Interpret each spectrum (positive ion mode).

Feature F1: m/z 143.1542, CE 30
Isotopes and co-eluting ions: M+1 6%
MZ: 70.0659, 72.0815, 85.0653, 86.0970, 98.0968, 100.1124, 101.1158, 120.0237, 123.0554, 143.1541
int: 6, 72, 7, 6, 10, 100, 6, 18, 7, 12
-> Composition C8H19N2+; not identified further. tR 1072 s.
Assigned peaks: 70.0659 C4H8N+ loss of C4H11N; 72.0815 C4H10N+ loss of C4H9N; 86.0970 C5H12N+ loss of C3H7N; 98.0968 C6H12N+ loss of C2H7N; 100.1124 C6H14N+ loss of C2H5N; 143.1541 precursor

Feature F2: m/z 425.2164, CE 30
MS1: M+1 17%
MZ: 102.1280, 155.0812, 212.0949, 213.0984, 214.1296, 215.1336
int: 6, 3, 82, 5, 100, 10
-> Unassigned. tR 1073 s.

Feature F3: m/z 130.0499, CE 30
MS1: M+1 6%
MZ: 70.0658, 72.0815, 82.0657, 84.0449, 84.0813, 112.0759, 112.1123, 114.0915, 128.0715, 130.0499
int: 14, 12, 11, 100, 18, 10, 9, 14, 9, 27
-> Composition C5H8NO3+; not identified further. tR 1073 s.
Possible structures for C5H7NO3 [M+H]+ (probability): Pyroglutamic acid, O=C1CCC(C(=O)O)N1, p=0.19; something else, p=0.81
Assigned peaks: 84.0449 C4H6NO+ loss of CH2O2; 130.0499 precursor

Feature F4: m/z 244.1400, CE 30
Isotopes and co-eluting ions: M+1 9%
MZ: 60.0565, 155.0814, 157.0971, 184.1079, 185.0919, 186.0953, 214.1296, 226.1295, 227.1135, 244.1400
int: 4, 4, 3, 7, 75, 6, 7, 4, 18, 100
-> Likely formula C9H17N5O3 ([M+H]+, ion C9H18N5O3+). Class: Carboxylic acids and derivatives. tR 1074 s.
Possible structures for C9H17N5O3 [M+H]+ (probability): N=C(N)NCCCC1NC(=O)C(CO)NC1=O (in silico), p=0.11; something else, p=0.89
Assigned peaks: 155.0814 C7H11N2O2+ loss of C2H7N3O; 157.0971 C7H13N2O2+ loss of C2H5N3O; 184.1079 C8H14N3O2+ loss of CH4N2O; 185.0919 C8H13N2O3+ loss of CH5N3; 214.1296 C8H16N5O2+ loss of CH2O; 226.1295 C9H16N5O2+ loss of H2O; 227.1135 C9H15N4O3+ loss of NH3; 244.1400 precursor

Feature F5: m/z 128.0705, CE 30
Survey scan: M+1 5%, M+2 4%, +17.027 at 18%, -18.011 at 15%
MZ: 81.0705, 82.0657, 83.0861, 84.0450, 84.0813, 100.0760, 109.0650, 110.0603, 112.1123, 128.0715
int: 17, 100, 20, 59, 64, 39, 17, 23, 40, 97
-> Composition C6H10NO2+; not identified further. tR 1075 s.
Assigned peaks: 82.0657 C5H8N+ loss of CH2O2; 84.0450 C4H6NO+ loss of C2H4O; 84.0813 C5H10N+ loss of CO2; 100.0760 C5H10NO+ loss of CO; 110.0603 C6H8NO+ loss of H2O; 128.0715 precursor

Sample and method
Organism or sample type: Mus musculus gut microbiota
Mass spectrometer: Thermo Q Exactive Orbitrap
Study design: Fecal microbiota from mice were cultured anaerobically with 13C-labelled inulin or 13C-cellulose to trace fiber-derived metabolites. The design pairs each mouse sample across the two fibers, and the culture medium was analysed by stable isotope-resolved metabolomics.
Method: HILIC positive mode
Material: culture medium of fecal microbiota
Time: 24 h
Treatment: 13C-inulin
Dose: 4 g/L
Dataset: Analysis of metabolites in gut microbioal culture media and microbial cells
